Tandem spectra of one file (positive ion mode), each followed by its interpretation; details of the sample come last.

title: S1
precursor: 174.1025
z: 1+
- m/z:57.0704, relInt:5, ann:C4H9+
- m/z:59.0494, relInt:5
- m/z:118.9672, relInt:8
- m/z:132.0806, relInt:33, ann:C9H10N+
- m/z:133.0756, relInt:6, ann:C8H9N2+
- m/z:134.0711, relInt:5, ann:C7H8N3+
- m/z:148.0872, relInt:5, ann:C8H10N3+
- m/z:159.1043, relInt:6
- m/z:174.1031, relInt:100, ann:C10H12N3+ (precursor)
$$$$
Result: Composition C10H12N3+; not identified further. It comes off at 4.1 min.

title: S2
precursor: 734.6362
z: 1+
- m/z:57.0704, relInt:48, ann:C4H9+
- m/z:67.0546, relInt:55, ann:C5H7+
- m/z:69.0702, relInt:38, ann:C5H9+
- m/z:71.0858, relInt:78, ann:C5H11+
- m/z:81.0700, relInt:87, ann:C6H9+
- m/z:83.0855, relInt:38, ann:C6H11+
- m/z:93.0699, relInt:25, ann:C7H9+
- m/z:95.0855, relInt:100, ann:C7H11+
- m/z:97.1010, relInt:22, ann:C7H13+
- m/z:99.0804, relInt:53, ann:C6H11O+
- m/z:109.1015, relInt:41, ann:C8H13+
- m/z:121.1012, relInt:26, ann:C9H13+
- m/z:123.1167, relInt:18, ann:C9H15+
- m/z:135.1167, relInt:31, ann:C10H15+
- m/z:435.3462, relInt:77, ann:C27H47O4+
- m/z:437.3613, relInt:84, ann:C27H49O4+
- m/z:438.3664, relInt:18
- m/z:601.5205, relInt:21, ann:C39H69O4+
$$$$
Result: Likely formula C45H80O6 ([M+NH4]+, ion C45H84NO6+). Likely class: Glycerolipids. It comes off at 4.1 min.

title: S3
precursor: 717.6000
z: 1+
- m/z:57.0704, relInt:61, ann:C4H9+
- m/z:67.0543, relInt:9, ann:C5H7+
- m/z:69.0701, relInt:10, ann:C5H9+
- m/z:71.0494, relInt:45, ann:C4H7O+
- m/z:71.0858, relInt:62, ann:C5H11+
- m/z:81.0701, relInt:35, ann:C6H9+
- m/z:83.0857, relInt:27, ann:C6H11+
- m/z:85.1013, relInt:26, ann:C6H13+
- m/z:95.0855, relInt:41, ann:C7H11+
- m/z:97.1012, relInt:24, ann:C7H13+
- m/z:99.0806, relInt:8, ann:C6H11O+
- m/z:109.1011, relInt:26, ann:C8H13+
- m/z:411.3476, relInt:42, ann:C25H47O4+
- m/z:412.3493, relInt:8
- m/z:433.3280, relInt:42, ann:C25H46NaO4+
- m/z:434.3327, relInt:8
- m/z:607.5633, relInt:9
- m/z:717.5995, relInt:100, ann:C43H82NaO6+ (precursor)
$$$$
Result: Likely formula C43H82O6 ([M+Na]+, ion C43H82NaO6+). Likely class: Glycerolipids. It comes off at 4.1 min.

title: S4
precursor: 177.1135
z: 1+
- m/z:58.0654, relInt:4, ann:C3H8N+
- m/z:88.0215, relInt:7
- m/z:95.0230, relInt:4
- m/z:95.0604, relInt:4, ann:C5H7N2+
- m/z:109.0761, relInt:5, ann:C6H9N2+
- m/z:119.0488, relInt:7, ann:C6H5N3+•
- m/z:134.0716, relInt:7, ann:C7H8N3+
- m/z:135.0917, relInt:18, ann:C8H11N2+
- m/z:136.0870, relInt:34, ann:C7H10N3+
- m/z:136.0967, relInt:5
- m/z:150.1028, relInt:8, ann:C8H12N3+
- m/z:154.0977, relInt:6
- m/z:170.8010, relInt:4
- m/z:177.1138, relInt:100, ann:C9H13N4+ (precursor)
$$$$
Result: Composition C9H13N4+; not identified further. It comes off at 4.2 min.

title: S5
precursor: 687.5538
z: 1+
- m/z:57.0704, relInt:25, ann:C4H9+
- m/z:67.0546, relInt:14, ann:C5H7+
- m/z:69.0702, relInt:18, ann:C5H9+
- m/z:71.0494, relInt:45, ann:C4H7O+
- m/z:71.0858, relInt:23, ann:C5H11+
- m/z:81.0700, relInt:28, ann:C6H9+
- m/z:83.0857, relInt:24, ann:C6H11+
- m/z:85.1012, relInt:17, ann:C6H13+
- m/z:95.0856, relInt:38, ann:C7H11+
- m/z:97.1012, relInt:17, ann:C7H13+
- m/z:109.1012, relInt:20, ann:C8H13+
- m/z:383.3154, relInt:32
- m/z:405.2976, relInt:26, ann:C23H42NaO4+
- m/z:409.3303, relInt:18
- m/z:431.3127, relInt:19, ann:C25H44NaO4+
- m/z:577.5200, relInt:13
- m/z:599.5009, relInt:12
- m/z:687.5533, relInt:100, ann:C41H76NaO6+ (precursor)
$$$$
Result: Composition C41H76NaO6+; not identified further. Likely class: Glycerolipids. It comes off at 4.4 min.

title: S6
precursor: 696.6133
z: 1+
- m/z:55.0547, relInt:19, ann:C4H7+
- m/z:57.0704, relInt:51, ann:C4H9+
- m/z:67.0545, relInt:37, ann:C5H7+
- m/z:69.0702, relInt:42, ann:C5H9+
- m/z:71.0858, relInt:85, ann:C5H11+
- m/z:81.0700, relInt:51, ann:C6H9+
- m/z:83.0855, relInt:33, ann:C6H11+
- m/z:85.1014, relInt:19, ann:C6H13+
- m/z:95.0856, relInt:71, ann:C7H11+
- m/z:97.1009, relInt:23, ann:C7H13+
- m/z:99.0805, relInt:45, ann:C6H11O+
- m/z:109.1011, relInt:45, ann:C8H13+
- m/z:121.1013, relInt:18, ann:C9H13+
- m/z:123.1169, relInt:9, ann:C9H15+
- m/z:397.3311, relInt:100, ann:C24H45O4+
- m/z:398.3343, relInt:18
- m/z:437.3625, relInt:48, ann:C27H49O4+
- m/z:563.5032, relInt:26, ann:C36H67O4+
$$$$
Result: triacylglycerol; TG 39:1; C42H78O6; [M+NH4]+. It comes off at 4.5 min.

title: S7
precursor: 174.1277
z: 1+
- m/z:56.9566, relInt:1
- m/z:59.0494, relInt:2
- m/z:62.9611, relInt:1
- m/z:64.0429, relInt:1
- m/z:101.0127, relInt:1
- m/z:106.0647, relInt:2, ann:C7H8N+
- m/z:118.0650, relInt:3, ann:C8H8N+
- m/z:132.0806, relInt:14, ann:C9H10N+
- m/z:133.0756, relInt:3
- m/z:134.0715, relInt:2
- m/z:145.0885, relInt:2, ann:C10H11N+•
- m/z:148.0874, relInt:2
- m/z:158.0710, relInt:7
- m/z:159.1041, relInt:2, ann:C11H13N+•
- m/z:174.1275, relInt:100, ann:C12H16N+ (precursor)
$$$$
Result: Likely formula C12H15N ([M+H]+, ion C12H16N+). It comes off at 4.5 min.
Candidates for C12H15N [M+H]+, with the chance of each: 2,2,4-Trimethyl-1,2-dihydroquinoline, CC1=CC(C)(C)Nc2ccccc21 30%; none of these 70%

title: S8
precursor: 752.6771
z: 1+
- m/z:57.0704, relInt:80, ann:C4H9+
- m/z:67.0546, relInt:45, ann:C5H7+
- m/z:69.0702, relInt:58, ann:C5H9+
- m/z:71.0858, relInt:71, ann:C5H11+
- m/z:81.0701, relInt:80, ann:C6H9+
- m/z:83.0855, relInt:40, ann:C6H11+
- m/z:85.1013, relInt:52, ann:C6H13+
- m/z:95.0856, relInt:100, ann:C7H11+
- m/z:97.1012, relInt:34, ann:C7H13+
- m/z:109.1010, relInt:53, ann:C8H13+
- m/z:121.1007, relInt:20, ann:C9H13+
- m/z:123.1164, relInt:22, ann:C9H15+
- m/z:135.1169, relInt:22, ann:C10H15+
- m/z:155.1430, relInt:23, ann:C10H19O+
- m/z:453.3933, relInt:80, ann:C28H53O4+
- m/z:479.4107, relInt:26, ann:C30H55O4+
- m/z:493.4265, relInt:43, ann:C31H57O4+
- m/z:563.5072, relInt:30, ann:C36H67O4+
$$$$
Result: triacylglycerol; TG 43:1; C46H86O6; [M+NH4]+. It comes off at 4.6 min.

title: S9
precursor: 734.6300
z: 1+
- m/z:57.0704, relInt:52, ann:C4H9+
- m/z:67.0545, relInt:32, ann:C5H7+
- m/z:71.0858, relInt:100, ann:C5H11+
- m/z:81.0701, relInt:68, ann:C6H9+
- m/z:83.0856, relInt:26, ann:C6H11+
- m/z:85.1012, relInt:30, ann:C6H13+
- m/z:93.0698, relInt:28, ann:C7H9+
- m/z:95.0856, relInt:69, ann:C7H11+
- m/z:97.1013, relInt:28, ann:C7H13+
- m/z:99.0803, relInt:37, ann:C6H11O+
- m/z:109.1013, relInt:35, ann:C8H13+
- m/z:121.1011, relInt:30, ann:C9H13+
- m/z:135.1168, relInt:23, ann:C10H15+
- m/z:433.3309, relInt:40, ann:C27H45O4+
- m/z:435.3480, relInt:25, ann:C27H47O4+
- m/z:437.3636, relInt:23, ann:C27H49O4+
- m/z:439.3776, relInt:39, ann:C27H51O4+
- m/z:601.5190, relInt:24, ann:C39H69O4+
$$$$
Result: [M+NH4]+ of TG 42:3, C45H80O6 (rule-based lipid annotation). It comes off at 4.6 min.

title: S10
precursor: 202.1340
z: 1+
- m/z:103.1348, relInt:6
- m/z:120.0551, relInt:8, ann:C6H6N3+
- m/z:134.0721, relInt:6, ann:C7H8N3+
- m/z:160.0875, relInt:12, ann:C9H10N3+
- m/z:161.0175, relInt:6
- m/z:161.0697, relInt:7
- m/z:161.0821, relInt:7
- m/z:162.1025, relInt:10, ann:C9H12N3+
- m/z:186.1027, relInt:11, ann:C11H12N3+
- m/z:202.1341, relInt:100, ann:C12H16N3+ (precursor)
$$$$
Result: Likely formula C12H15N3 ([M+H]+, ion C12H16N3+). It comes off at 4.7 min.

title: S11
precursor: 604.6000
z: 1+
- m/z:67.0547, relInt:5, ann:C5H7+
- m/z:83.0854, relInt:4, ann:C6H11+
- m/z:95.0857, relInt:6, ann:C7H11+
- m/z:249.8461, relInt:5
- m/z:250.2546, relInt:8, ann:C17H32N+
- m/z:252.2676, relInt:15, ann:C17H34N+
- m/z:264.2689, relInt:100, ann:C18H34N+
- m/z:265.2722, relInt:6
- m/z:282.2778, relInt:15, ann:C18H36NO+
$$$$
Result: Lipid: Cer 18:1;O2/22:0 (C40H79NO3, [M+H-H2O]+). It comes off at 4.8 min.

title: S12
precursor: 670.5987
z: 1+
- m/z:57.0704, relInt:59, ann:C4H9+
- m/z:67.0546, relInt:17, ann:C5H7+
- m/z:69.0701, relInt:20, ann:C5H9+
- m/z:71.0494, relInt:58, ann:C4H7O+
- m/z:71.0858, relInt:68, ann:C5H11+
- m/z:81.0700, relInt:40, ann:C6H9+
- m/z:83.0856, relInt:31, ann:C6H11+
- m/z:85.1013, relInt:37, ann:C6H13+
- m/z:95.0855, relInt:60, ann:C7H11+
- m/z:97.1012, relInt:26, ann:C7H13+
- m/z:99.0805, relInt:21, ann:C6H11O+
- m/z:109.1013, relInt:34, ann:C8H13+
- m/z:123.1167, relInt:20, ann:C9H15+
- m/z:369.3000, relInt:38, ann:C22H41O4+
- m/z:383.3155, relInt:62, ann:C23H43O4+
- m/z:397.3310, relInt:100, ann:C24H45O4+
- m/z:411.3467, relInt:40, ann:C25H47O4+
- m/z:565.5180, relInt:28, ann:C36H69O4+
$$$$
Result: Level 3: TG 37:0 | C40H76O6 | [M+NH4]+. It comes off at 4.9 min.

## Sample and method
Acquired on: Q Exactive
Sample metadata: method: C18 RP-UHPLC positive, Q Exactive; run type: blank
Dataset: cheese cultures - Jan 2018
Tags: cheese, bacteria, fungi, untargeted
